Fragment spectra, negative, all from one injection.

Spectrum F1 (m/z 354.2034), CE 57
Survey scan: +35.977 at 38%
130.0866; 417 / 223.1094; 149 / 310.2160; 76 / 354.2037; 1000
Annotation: The ion is C17H28N3O5-. Estimated probability 1.00. Retention time: 1.0 min.
Assigned peaks: 354.2037: precursor; 130.0866: C6H12NO2-

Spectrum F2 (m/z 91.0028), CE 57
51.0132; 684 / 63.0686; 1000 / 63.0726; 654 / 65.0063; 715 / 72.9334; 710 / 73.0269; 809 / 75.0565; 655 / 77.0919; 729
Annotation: Unassigned. Retention time: 1.0 min.

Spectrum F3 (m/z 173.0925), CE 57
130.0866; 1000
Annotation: Likely formula C7H14N2O3 ([M-H]-, ion C7H13N2O3-). Likely class: Carboxylic acids and derivatives. Estimated probability 0.99. Retention time: 1.0 min.
Possible structures for C7H14N2O3 [M-H]- (probability): CC(C)CC(NC(N)=O)C(=O)O: 19%; 2-(carbamoylamino)-3-methylpentanoic acid, CCC(C)C(NC(N)=O)C(=O)O: 15%; other: 66%
Assigned peaks: 130.0866: C6H12NO2- loss of HNCO

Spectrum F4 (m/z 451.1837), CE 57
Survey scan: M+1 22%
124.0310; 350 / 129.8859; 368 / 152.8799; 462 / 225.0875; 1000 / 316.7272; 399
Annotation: The ion is C20H27N4O8-. Likely class: Carboxylic acids and derivatives. Another ion of the same compound would help confirm this. Estimated probability 0.98. Retention time: 1.1 min.
Assigned peaks: 225.0875: C10H13N2O4-

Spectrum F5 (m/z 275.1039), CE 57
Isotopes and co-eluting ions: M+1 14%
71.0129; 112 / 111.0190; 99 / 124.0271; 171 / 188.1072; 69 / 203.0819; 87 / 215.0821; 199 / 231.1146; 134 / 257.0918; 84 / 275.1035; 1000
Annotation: The ion is C14H15N2O4-. Estimated probability 0.98. Retention time: 1.1 min.
Assigned peaks: 275.1035: precursor; 257.0918: C14H13N2O3- loss of H2O; 215.0821: C12H11N2O2- loss of C2H4O2; 203.0819: C11H11N2O2- loss of C3H4O2; 188.1072: C12H14NO- loss of C2HNO3; 111.0190: C4H3N2O2- loss of C10H12O2; 71.0129: C3H3O2-

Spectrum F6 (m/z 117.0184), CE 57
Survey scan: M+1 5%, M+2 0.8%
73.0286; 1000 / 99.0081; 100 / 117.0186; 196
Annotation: Likely formula C4H6O4 ([M-H]-, ion C4H5O4-). Estimated probability 0.92. Retention time: 1.1 min.
Possible structures for C4H6O4 [M-H]- (probability): Succinic acid, O=C(O)CCC(=O)O: 48%; Methylmalonic acid, CC(C(=O)O)C(=O)O: 4%; other: 48%
Assigned peaks: 117.0186: precursor; 99.0081: C4H3O3- loss of H2O; 73.0286: C3H5O2- loss of CO2

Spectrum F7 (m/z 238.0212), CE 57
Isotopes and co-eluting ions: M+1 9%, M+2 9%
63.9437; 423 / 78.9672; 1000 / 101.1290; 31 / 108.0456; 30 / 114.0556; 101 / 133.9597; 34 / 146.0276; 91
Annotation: Likely formula C7H13NO4S2 ([M-H]-, ion C7H12NO4S2-). Likely class: Carboxylic acids and derivatives. Estimated probability 0.98. Retention time: 1.1 min.
Possible structures for C7H13NO4S2 [M-H]- (probability): CSSCC(NC(=O)C(C)O)C(=O)O (in silico): 8%; CSSCC(NC(C)C(=O)O)C(=O)O (in silico): 7%; other: 85%
Assigned peaks: 146.0276: C5H8NO2S- loss of C2H4O2S; 114.0556: C5H8NO2- loss of C2H4O2S2; 78.9672: CH3S2- loss of C6H9NO4

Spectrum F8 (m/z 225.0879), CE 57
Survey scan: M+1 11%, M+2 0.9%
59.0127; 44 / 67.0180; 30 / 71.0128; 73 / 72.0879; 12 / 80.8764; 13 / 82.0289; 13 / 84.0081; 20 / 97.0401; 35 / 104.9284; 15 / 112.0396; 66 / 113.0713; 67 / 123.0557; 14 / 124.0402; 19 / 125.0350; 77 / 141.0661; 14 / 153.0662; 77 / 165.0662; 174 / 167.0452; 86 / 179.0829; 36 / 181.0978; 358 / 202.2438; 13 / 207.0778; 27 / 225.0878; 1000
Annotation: The ion is C10H13N2O4-. Likely class: Carboxylic acids and derivatives. Estimated probability 1.00. Retention time: 1.1 min.
Assigned peaks: 225.0878: precursor; 181.0978: C9H13N2O2- loss of CO2; 167.0452: C7H7N2O3- loss of C3H6O; 165.0662: C8H9N2O2- loss of C2H4O2; 153.0662: C7H9N2O2- loss of C3H4O2; 125.0350: C5H5N2O2- loss of C5H8O2; 124.0402: C6H6NO2- loss of C4H7NO2; 113.0713: C5H9N2O- loss of C5H4O3; 112.0396: C5H6NO2- loss of C5H7NO2; 97.0401: C4H5N2O- loss of C6H8O3; 84.0081: C3H2NO2- loss of C7H11NO2; 71.0128: C3H3O2- loss of C7H10N2O2; 67.0180: C4H3O- loss of C6H10N2O3; 59.0127: C2H3O2- loss of C8H10N2O2

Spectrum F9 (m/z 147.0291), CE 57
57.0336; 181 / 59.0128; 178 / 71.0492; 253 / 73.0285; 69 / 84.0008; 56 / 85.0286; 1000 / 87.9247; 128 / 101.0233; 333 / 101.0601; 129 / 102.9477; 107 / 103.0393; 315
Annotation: The ion is C5H7O5-. Estimated probability 1.00. Retention time: 1.1 min.
Assigned peaks: 103.0393: C4H7O3- loss of CO2; 101.0233: C4H5O3- loss of CH2O2; 85.0286: C4H5O2- loss of CH2O3; 73.0285: C3H5O2- loss of C2H2O3; 59.0128: C2H3O2- loss of C3H4O3; 57.0336: C3H5O- loss of C2H2O4

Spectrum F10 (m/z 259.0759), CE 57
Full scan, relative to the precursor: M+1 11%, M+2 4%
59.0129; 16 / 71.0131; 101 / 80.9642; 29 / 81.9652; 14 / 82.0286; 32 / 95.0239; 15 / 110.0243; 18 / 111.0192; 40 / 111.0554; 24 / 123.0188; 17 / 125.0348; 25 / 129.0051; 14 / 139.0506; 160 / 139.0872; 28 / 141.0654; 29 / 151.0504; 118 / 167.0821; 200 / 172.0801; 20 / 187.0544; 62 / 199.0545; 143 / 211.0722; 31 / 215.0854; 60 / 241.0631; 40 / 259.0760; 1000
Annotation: The ion is C10H15N2O4S-. Likely class: Carboximidic acids and derivatives. Estimated probability 1.00. Retention time: 1.1 min.
Assigned peaks: 259.0760: precursor; 241.0631: C10H13N2O3S- loss of H2O; 215.0854: C9H15N2O2S- loss of CO2; 211.0722: C9H11N2O4- loss of CH4S; 199.0545: C8H11N2O2S- loss of C2H4O2; 187.0544: C7H11N2O2S- loss of C3H4O2; 172.0801: C8H14NOS- loss of C2HNO3; 167.0821: C8H11N2O2- loss of C2H4O2S; 151.0504: C7H7N2O2- loss of C3H8O2S; 141.0654: C6H9N2O2- loss of C4H6O2S; 139.0872: C7H11N2O- loss of C3H4O3S; 139.0506: C6H7N2O2- loss of C4H8O2S; 125.0348: C5H5N2O2- loss of C5H10O2S; 123.0188: C5H3N2O2- loss of C5H12O2S; 111.0554: C5H7N2O- loss of C5H8O3S; 111.0192: C4H3N2O2- loss of C6H12O2S; 110.0243: C5H4NO2- loss of C5H11NO2S; 95.0239: C4H3N2O- loss of C6H12O3S; 82.0286: C4H4NO- loss of C6H11NO3S; 80.9642: HO3S- loss of C10H14N2O; 71.0131: C3H3O2- loss of C7H12N2O2S; 59.0129: C2H3O2-

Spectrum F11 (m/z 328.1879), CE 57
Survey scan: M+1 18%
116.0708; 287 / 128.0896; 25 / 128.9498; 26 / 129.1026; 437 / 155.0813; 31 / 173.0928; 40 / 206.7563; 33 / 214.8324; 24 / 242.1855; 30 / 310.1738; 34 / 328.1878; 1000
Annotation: The ion is C15H26N3O5-. Estimated probability 0.94. Retention time: 1.2 min.
Assigned peaks: 328.1878: precursor; 310.1738: C15H24N3O4- loss of H2O; 242.1855: C12H24N3O2- loss of C3H2O3; 173.0928: C7H13N2O3- loss of C8H13NO2; 155.0813: C7H11N2O2- loss of C8H15NO3; 129.1026: C6H13N2O- loss of C9H13NO4; 116.0708: C5H10NO2-

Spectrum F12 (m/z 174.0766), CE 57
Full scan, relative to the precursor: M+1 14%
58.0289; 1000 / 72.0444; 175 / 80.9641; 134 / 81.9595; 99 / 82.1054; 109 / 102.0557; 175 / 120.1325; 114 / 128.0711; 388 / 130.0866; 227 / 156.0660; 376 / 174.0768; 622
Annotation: The ion is C7H12NO4-. Estimated probability 1.00. Retention time: 1.2 min.
Assigned peaks: 174.0768: precursor; 156.0660: C7H10NO3- loss of H2O; 130.0866: C6H12NO2- loss of CO2; 128.0711: C6H10NO2- loss of CH2O2; 102.0557: C4H8NO2- loss of C3H4O2; 72.0444: C3H6NO- loss of C4H6O3; 58.0289: C2H4NO- loss of C5H8O3

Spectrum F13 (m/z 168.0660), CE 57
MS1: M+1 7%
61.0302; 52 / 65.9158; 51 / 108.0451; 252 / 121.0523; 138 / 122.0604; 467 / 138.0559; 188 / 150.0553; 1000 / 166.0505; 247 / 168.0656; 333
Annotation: Level 2: pyridoxine | C8H11NO3 | [M-H]- | Cc1ncc(CO)c(CO)c1O. (Organoheterocyclic compounds / Pyridines and derivatives). Retention time: 1.2 min.
Assigned peaks: 168.0656: precursor; 150.0553: C8H8NO2- loss of H2O; 138.0559: C7H8NO2- loss of CH2O; 122.0604: C7H8NO- loss of CH2O2; 108.0451: C6H6NO- loss of C2H4O2

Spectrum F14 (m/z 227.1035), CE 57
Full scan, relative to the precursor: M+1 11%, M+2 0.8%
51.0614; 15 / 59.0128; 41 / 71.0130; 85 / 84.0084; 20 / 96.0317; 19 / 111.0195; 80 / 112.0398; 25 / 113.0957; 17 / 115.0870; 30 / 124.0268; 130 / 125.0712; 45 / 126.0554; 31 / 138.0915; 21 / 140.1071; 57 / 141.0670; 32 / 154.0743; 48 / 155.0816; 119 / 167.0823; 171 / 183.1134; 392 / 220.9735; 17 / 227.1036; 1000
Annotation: The ion is C10H15N2O4-. Likely class: Carboxylic acids and derivatives. Estimated probability 1.00. Retention time: 1.2 min.
Assigned peaks: 227.1036: precursor; 183.1134: C9H15N2O2- loss of CO2; 167.0823: C8H11N2O2- loss of C2H4O2; 155.0816: C7H11N2O2- loss of C3H4O2; 141.0670: C6H9N2O2- loss of C4H6O2; 140.1071: C8H14NO- loss of C2HNO3; 138.0915: C8H12NO- loss of C2H3NO3; 126.0554: C6H8NO2- loss of C4H7NO2; 125.0712: C6H9N2O- loss of C4H6O3; 115.0870: C5H11N2O- loss of C5H4O3; 113.0957: C7H13O- loss of C3H2N2O3; 112.0398: C5H6NO2- loss of C5H9NO2; 111.0195: C4H3N2O2- loss of C6H12O2; 84.0084: C3H2NO2- loss of C7H13NO2; 71.0130: C3H3O2- loss of C7H12N2O2; 59.0128: C2H3O2- loss of C8H12N2O2

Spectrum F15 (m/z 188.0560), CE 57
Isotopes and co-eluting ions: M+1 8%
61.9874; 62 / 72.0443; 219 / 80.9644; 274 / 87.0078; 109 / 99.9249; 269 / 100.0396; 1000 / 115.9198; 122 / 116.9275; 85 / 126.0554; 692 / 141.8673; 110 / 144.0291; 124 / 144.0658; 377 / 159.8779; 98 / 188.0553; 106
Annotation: Likely formula C7H11NO5 ([M-H]-, ion C7H10NO5-). Estimated probability 0.98. Retention time: 1.2 min.
Possible structures for C7H11NO5 [M-H]- (probability): CC(=O)C(=O)NC(C(=O)O)C(C)O (in silico): 17%; other: 83%
Assigned peaks: 188.0553: precursor; 144.0658: C6H10NO3- loss of CO2; 144.0291: C5H6NO4- loss of C2H4O; 126.0554: C6H8NO2- loss of CH2O3; 100.0396: C4H6NO2- loss of C3H4O3; 87.0078: C3H3O3- loss of C4H7NO2; 72.0443: C3H6NO- loss of C4H4O4

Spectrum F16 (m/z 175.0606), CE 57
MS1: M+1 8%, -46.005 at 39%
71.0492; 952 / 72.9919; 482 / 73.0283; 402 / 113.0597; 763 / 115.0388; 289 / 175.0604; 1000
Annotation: The ion is C7H11O5-. Estimated probability 1.00. Retention time: 1.2 min.
Assigned peaks: 175.0604: precursor; 115.0388: C5H7O3- loss of C2H4O2; 113.0597: C6H9O2- loss of CH2O3; 73.0283: C3H5O2- loss of C4H6O3; 72.9919: C2HO3- loss of C5H10O2; 71.0492: C4H7O- loss of C3H4O4

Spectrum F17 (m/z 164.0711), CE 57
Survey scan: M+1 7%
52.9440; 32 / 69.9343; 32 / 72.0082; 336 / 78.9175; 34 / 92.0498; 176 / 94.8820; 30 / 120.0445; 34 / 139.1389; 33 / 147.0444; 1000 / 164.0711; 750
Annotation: The ion is C9H10NO2-. Estimated probability 0.99. Retention time: 1.3 min.
Assigned peaks: 164.0711: precursor; 147.0444: C9H7O2- loss of NH3; 92.0498: C6H6N- loss of C3H4O2; 72.0082: C2H2NO2- loss of C7H8

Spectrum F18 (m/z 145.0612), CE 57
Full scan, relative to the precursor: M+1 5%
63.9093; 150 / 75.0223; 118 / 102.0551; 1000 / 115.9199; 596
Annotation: Likely formula C5H10N2O3 ([M-H]-, ion C5H9N2O3-). Estimated probability 0.92. Retention time: 1.3 min.
Possible structures for C5H10N2O3 [M-H]- (probability): beta-Ureidoisobutyric acid, CC(CNC(N)=O)C(=O)O: 34%; 4-Ureido-butyric acid, NC(=O)NCCCC(=O)O: 6%; other: 60%
Assigned peaks: 102.0551: C4H8NO2- loss of HNCO

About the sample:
Acquired on: Thermo Q Exactive HF hybrid Orbitrap
Sample: dose: 20 µM; material: bacterial growth medium; treatment: Lobelinehydrochloride; run type: medium control; medium: Brain Heart Infusion; sample source: bacterial growth media
Title: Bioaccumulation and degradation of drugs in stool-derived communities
